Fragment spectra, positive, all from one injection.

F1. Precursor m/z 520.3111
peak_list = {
    67.0546: (107, "C5H7+"),
    79.0544: (109, "C6H7+"),
    81.0701: (167, "C6H9+"),
    91.0542: (169, "C7H7+"),
    93.0699: (159, "C7H9+"),
    95.0856: (330, "C7H11+"),
    105.0699: (216, "C8H9+"),
    107.0855: (215, "C8H11+"),
    109.1012: (231, "C8H13+"),
    119.0856: (377, "C9H11+"),
    121.1012: (230, "C9H13+"),
    133.1012: 442,
    135.1168: (84, "C10H15+"),
    147.1169: (586, "C11H15+"),
    161.1326: (185, "C12H17+"),
    203.1796: (999, "C15H23+"),
    263.2004: 139,
    323.2216: 99
}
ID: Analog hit: a known compound | CC(=CCC(COC1OC(CO)C(O)C(O)C1O)C(C)C(=O)O)CC1CC(C)C(=O)O1 | [M+NH4]+ | delta +56.0626 | +C4H8. So [M+NH4]+ of C25H42O10. Treat the relationship as a lead only. Elutes at 6.2 min.

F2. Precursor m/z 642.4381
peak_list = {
    73.0286: (216, "C3H5O2+"),
    89.0596: (45, "C4H9O2+"),
    227.2004: (999, "C14H27O2+"),
    228.2037: 61,
    343.2218: 286,
    344.2251: 87
}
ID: Ion C31H64NO12+, likely [M+NH4]+ of C31H60O12; structure open. Class: Carboxylic acids and derivatives. Estimated probability 0.97. Elutes at 7.0 min.
Ranked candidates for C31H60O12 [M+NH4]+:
  0.49 CCCCCCCCCCCC(=O)OCCOCCOCCOCCOCCOCCOCCOCCOCCC(=O)O
  0.25 CCCCCCCCCCCC(=O)OCCOCCOCCOCCOCCOCCOCCOCCOCC(=O)OC
  0.26 not listed

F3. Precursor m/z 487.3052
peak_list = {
    57.0703: (231, "C4H9+"),
    81.0700: (154, "C6H9+"),
    89.0597: 370,
    93.0699: (148, "C7H9+"),
    95.0854: (146, "C7H11+"),
    107.0855: (229, "C8H11+"),
    119.0855: (160, "C9H11+"),
    121.1011: (149, "C9H13+"),
    133.0859: 176,
    133.1013: 203,
    135.1167: (170, "C10H15+"),
    147.1167: (167, "C11H15+"),
    159.1168: (177, "C12H15+"),
    211.1479: (170, "C16H19+"),
    261.1846: (159, "C17H25O2+"),
    355.2633: (289, "C24H35O2+ (C5H8O4 lost)"),
    451.2843: (261, "C29H39O4+ (2 H2O lost)"),
    469.2946: (999, "C29H41O5+ (H2O lost)")
}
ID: Ion formula C29H43O6+; adduct and structure open. Estimated probability 0.98. Elutes at 6.3 min.

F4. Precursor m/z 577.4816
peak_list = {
    67.0545: (408, "C5H7+"),
    69.0701: (384, "C5H9+"),
    79.0543: (224, "C6H7+"),
    81.0700: (575, "C6H9+"),
    83.0855: (382, "C6H11+"),
    93.0698: (356, "C7H9+"),
    95.0854: (551, "C7H11+"),
    97.1011: (380, "C7H13+"),
    107.0854: (286, "C8H11+"),
    109.1012: (314, "C8H13+"),
    111.0804: (360, "C7H11O+"),
    121.1012: (400, "C9H13+"),
    135.1167: (324, "C10H15+"),
    149.1324: (264, "C11H17+"),
    165.1274: (321, "C11H17O+"),
    265.2524: (304, "C18H33O+"),
    277.2156: (999, "C18H29O2+"),
    295.2259: (595, "C18H31O3+")
}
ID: Tentative composition C36H65O5+. Estimated probability 0.59. Elutes at 8.9 min.

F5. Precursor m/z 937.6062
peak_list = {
    57.0704: (95, "C4H9+"),
    67.0546: (116, "C5H7+"),
    71.0858: (144, "C5H11+"),
    73.0286: (106, "C3H5O2+"),
    79.0544: (126, "C6H7+"),
    81.0700: (349, "C6H9+"),
    85.1012: (107, "C6H13+"),
    87.0443: (390, "C4H7O2+"),
    89.0598: (999, "C4H9O2+"),
    91.0542: (292, "C7H7+"),
    93.0699: (262, "C7H9+"),
    95.0854: (240, "C7H11+"),
    105.0700: (137, "C8H9+"),
    119.0857: (217, "C9H11+"),
    131.0855: (110, "C10H11+"),
    133.0859: 375,
    133.1010: 108,
    937.6013: (528, "C46H90NaO17+ (precursor)")
}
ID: Ion C46H90NaO17+, likely [M+Na]+ of C46H90O17; structure open. This ion alone may not settle the call. Estimated probability 0.91. Elutes at 8.3 min.

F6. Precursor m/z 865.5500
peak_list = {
    57.0703: (171, "C4H9+"),
    67.0545: (207, "C5H7+"),
    81.0700: (275, "C6H9+"),
    87.0442: (439, "C4H7O2+"),
    89.0597: (929, "C4H9O2+"),
    91.0542: (194, "C7H7+"),
    93.0699: (238, "C7H9+"),
    95.0855: (211, "C7H11+"),
    105.0697: (220, "C8H9+"),
    107.0856: (165, "C8H11+"),
    119.0854: (210, "C9H11+"),
    121.1012: (161, "C9H13+"),
    131.0855: (194, "C10H11+"),
    133.0861: 476,
    133.1012: 157,
    275.1094: (334, "C10H20NaO7+"),
    319.1372: 245,
    865.5501: (999, "C42H82NaO16+ (precursor)")
}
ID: Ion C42H82NaO16+, likely [M+Na]+ of C42H82O16; structure open. This ion alone may not settle the call. Estimated probability 0.90. Elutes at 7.8 min.

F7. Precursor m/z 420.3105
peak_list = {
    67.0546: (115, "C5H7+"),
    81.0700: (249, "C6H9+"),
    93.0699: (162, "C7H9+"),
    95.0855: (240, "C7H11+"),
    107.0855: (221, "C8H11+"),
    109.1012: (201, "C8H13+"),
    121.1011: (214, "C9H13+"),
    123.1168: (148, "C9H15+"),
    135.1168: (173, "C10H15+"),
    163.1481: (334, "C12H19+"),
    187.1479: (163, "C14H19+"),
    205.1587: (118, "C14H21O+"),
    223.1695: (157, "C14H23O2+ (C11H19NO2 lost)"),
    283.1906: (129, "C16H27O4+ (C9H15N lost)"),
    337.2522: (448, "C24H33O+ (CH9NO3 lost)"),
    355.2633: (999, "C24H35O2+ (CH7NO2 lost)"),
    356.2669: 116,
    373.2739: (344, "C24H37O3+ (CH5NO lost)")
}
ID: Tentative composition C25H42NO4+. This ion alone may not settle the call. Estimated probability 0.79. Elutes at 5.7 min.

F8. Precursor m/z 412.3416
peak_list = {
    81.0700: (67, "C6H9+"),
    86.0965: (999, "C5H12N+"),
    95.0855: (70, "C7H11+"),
    109.1011: (41, "C8H13+"),
    132.1018: (404, "C6H14NO2+"),
    366.3366: (195, "C23H44NO2+ (CH2O2 lost)")
}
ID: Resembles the [M+H]+ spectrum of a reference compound (CCCCCCCCCCCCCCC(=O)NC(CC(C)C)C(=O)O, m/z 356.3159); the precursor differs by +C3H4O. Formula C24H45NO4, [M+H]+. The scaffold is a hypothesis. Elutes at 7.1 min.

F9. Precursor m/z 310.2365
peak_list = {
    55.0547: (204, "C4H7+"),
    67.0546: (991, "C5H7+"),
    69.0702: (316, "C5H9+"),
    71.0859: (218, "C5H11+"),
    79.0544: (333, "C6H7+"),
    81.0701: (999, "C6H9+"),
    89.0598: 708,
    90.0630: 250,
    93.0700: (591, "C7H9+"),
    95.0856: (505, "C7H11+"),
    107.0856: (318, "C8H11+"),
    109.1013: (206, "C8H13+"),
    135.1168: (300, "C10H15+ (C8H17NO3 lost)"),
    151.0966: 525,
    152.0999: 309,
    159.1169: (197, "C12H15+ (C6H17NO3 lost)"),
    222.1490: (407, "C13H20NO2+ (C5H12O lost)"),
    292.2268: (913, "C18H30NO2+ (H2O lost)")
}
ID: Ion formula C18H32NO3+; adduct and structure open. Estimated probability 0.99. Elutes at 6.1 min.

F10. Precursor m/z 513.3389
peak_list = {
    57.0703: (25, "C4H9+"),
    67.0546: (11, "C5H7+"),
    71.0859: (21, "C5H11+"),
    81.0700: (16, "C6H9+"),
    83.0856: (13, "C6H11+"),
    85.1013: (10, "C6H13+"),
    87.0441: (18, "C4H7O2+"),
    89.0597: (89, "C4H9O2+"),
    95.0857: (23, "C7H11+"),
    109.1011: (10, "C8H13+"),
    133.0859: 42,
    171.1380: (37, "C10H19O2+"),
    199.1690: (31, "C12H23O2+"),
    283.2628: (205, "C18H35O2+"),
    284.2661: 68,
    285.2689: 11,
    369.2256: (12, "C18H34NaO6+ (C8H16O2 lost)"),
    513.3397: (999, "C26H50NaO8+ (precursor)")
}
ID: Ion formula C26H50NaO8+; adduct and structure open. This ion alone may not settle the call. Estimated probability 0.92. Elutes at 7.7 min.

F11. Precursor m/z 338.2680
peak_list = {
    60.0448: (181, "C2H6NO+"),
    67.0545: (265, "C5H7+"),
    81.0700: (371, "C6H9+"),
    93.0699: (59, "C7H9+"),
    95.0855: (335, "C7H11+"),
    100.1120: (162, "C6H14N+"),
    109.1011: (150, "C8H13+"),
    121.1011: (58, "C9H13+"),
    123.1168: (108, "C9H15+"),
    135.1167: (66, "C10H15+"),
    137.1323: (59, "C10H17+"),
    177.1274: (61, "C12H17O+ (C8H19NO2 lost)"),
    238.1799: (164, "C14H24NO2+ (C6H12O lost)"),
    261.2209: (86, "C18H29O+ (C2H7NO2 lost)"),
    278.2474: (113, "C18H32NO+ (C2H4O2 lost)"),
    279.2302: 100,
    296.2575: (288, "C18H34NO2+ (C2H2O lost)"),
    338.2684: (999, "C20H36NO3+ (precursor)")
}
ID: Ion formula C20H36NO3+; adduct and structure open. Estimated probability 1.00. Elutes at 6.7 min.

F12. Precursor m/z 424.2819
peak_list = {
    84.0808: (111, "C5H10N+"),
    89.0597: (107, "C4H9O2+"),
    95.0856: (44, "C7H11+"),
    133.0858: 54,
    155.0103: (63, "C3H8O5P+"),
    171.1380: 44,
    199.1693: 44,
    252.2684: (999, "C17H34N+ (C3H9O6P lost)"),
    253.2718: 90,
    270.2787: (470, "C17H36NO+ (C3H7O5P lost)"),
    271.2826: 43,
    350.2458: (49, "C17H37NO4P+ (C3H6O2 lost)"),
    406.2712: (191, "C20H41NO5P+ (H2O lost)"),
    424.2818: (192, "C20H43NO6P+ (precursor)")
}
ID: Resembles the [M+H]+ spectrum of LPE O-16:1 (m/z 438.2979); the precursor differs by -CH2. Formula C20H42NO6P, [M+H]+. Probably one CH2 fewer (demethylated form or lower homolog); the site is not known. The link is tentative. Elutes at 6.0 min.

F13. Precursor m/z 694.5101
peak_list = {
    67.0546: (127, "C5H7+"),
    69.0702: (67, "C5H9+"),
    81.0700: (210, "C6H9+"),
    83.0856: (43, "C6H11+"),
    87.0441: (47, "C4H7O2+"),
    89.0597: (390, "C4H9O2+"),
    93.0699: (49, "C7H9+"),
    95.0855: (203, "C7H11+"),
    109.1011: (96, "C8H13+"),
    123.1168: (43, "C9H15+"),
    133.0859: 212,
    177.1122: (50, "C8H17O4+"),
    307.2624: (999, "C20H35O2+"),
    308.2657: 85
}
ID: Ion C36H72NO11+, likely [M+NH4]+ of C36H68O11; structure open. Estimated probability 0.92. Elutes at 7.6 min.
Ranked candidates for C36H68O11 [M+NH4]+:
  0.22 CCCCCC=CCC=CCCCCCCCC(=O)OCCOCCOCCOCCOCCOCCOCCOCCOCCO (in silico)
  0.78 not listed

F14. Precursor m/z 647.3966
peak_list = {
    57.0703: (18, "C4H9+"),
    67.0545: (14, "C5H7+"),
    71.0857: (28, "C5H11+"),
    73.0286: (22, "C3H5O2+"),
    81.0699: (25, "C6H9+"),
    85.1012: (19, "C6H13+"),
    87.0440: (40, "C4H7O2+"),
    89.0597: (114, "C4H9O2+"),
    95.0854: (17, "C7H11+"),
    107.0855: (13, "C8H11+"),
    109.1010: (13, "C8H13+"),
    131.0854: (13, "C10H11+"),
    133.0857: 58,
    177.1122: (14, "C8H17O4+"),
    255.2315: (60, "C16H31O2+"),
    447.2180: (24, "C19H36NaO10+"),
    601.3929: (12, "C30H58NaO10+ (CH2O2 lost)"),
    647.3976: (999, "C31H60NaO12+ (precursor)")
}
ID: Ion C31H60NaO12+, likely [M+Na]+ of C31H60O12; structure open. Class: Carboxylic acids and derivatives. This ion alone may not settle the call. Estimated probability 0.93. Elutes at 7.0 min.

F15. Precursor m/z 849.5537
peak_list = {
    67.0547: (44, "C5H7+"),
    71.0860: (44, "C5H11+"),
    81.0701: (109, "C6H9+"),
    87.0442: (107, "C4H7O2+"),
    89.0598: (201, "C4H9O2+"),
    91.0543: (44, "C7H7+"),
    93.0699: (46, "C7H9+"),
    95.0855: (48, "C7H11+"),
    121.1009: (41, "C9H13+"),
    133.0859: 127,
    275.1092: (48, "C10H20NaO7+"),
    312.2978: 40,
    313.3000: 43,
    363.1619: (44, "C14H28NaO9+"),
    481.2614: (50, "C20H42NaO11+"),
    539.2666: 131,
    791.5486: 39,
    849.5554: (999, "C42H82NaO15+ (precursor)")
}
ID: Ion C42H82NaO15+, likely [M+Na]+ of C42H82O15; structure open. Estimated probability 0.91. Elutes at 8.4 min.
Ranked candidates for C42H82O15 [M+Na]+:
  0.49 CCCCCCCCCCCCCCCCCC(=O)OCCOCCOCCOCCOCCOCCOCCOCCOCCOCCOCCOCC(=O)O
  0.51 not listed

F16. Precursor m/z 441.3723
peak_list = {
    81.0699: (315, "C6H9+"),
    95.0854: (999, "C7H11+"),
    107.0854: (460, "C8H11+"),
    109.1011: (567, "C8H13+"),
    111.0803: (310, "C7H11O+"),
    119.0855: (290, "C9H11+"),
    121.1011: (454, "C9H13+"),
    133.1010: 338,
    135.1166: (435, "C10H15+"),
    147.1167: (290, "C11H15+"),
    149.1324: (393, "C11H17+"),
    161.1324: (379, "C12H17+"),
    163.1480: (497, "C12H19+"),
    175.1479: (341, "C13H19+"),
    177.1637: (293, "C13H21+"),
    189.1635: (292, "C14H21+"),
    203.1793: (502, "C15H23+"),
    229.1949: (337, "C17H25+")
}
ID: Ion formula C30H49O2+; adduct and structure open. Estimated probability 1.00. Elutes at 7.1 min.

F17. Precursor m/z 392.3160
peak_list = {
    86.0965: (999, "C5H12N+"),
    95.0855: (45, "C7H11+"),
    132.1019: (714, "C6H14NO2+"),
    149.0234: (47, "C8H5O3+"),
    227.2005: 50,
    255.2318: 63
}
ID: C24H41NO3, seen as [M+H]+: FA 18:3 amide of leucine. Elutes at 7.3 min.

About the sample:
Species: Homo sapiens
Acquired on: Q Exactive
Study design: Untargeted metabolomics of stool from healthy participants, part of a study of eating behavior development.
Extract: ethanol-water (9:1)
Clinical group: healthy
Material: stool
Method: C18 RP-UHPLC, Q Exactive, positive mode
Project: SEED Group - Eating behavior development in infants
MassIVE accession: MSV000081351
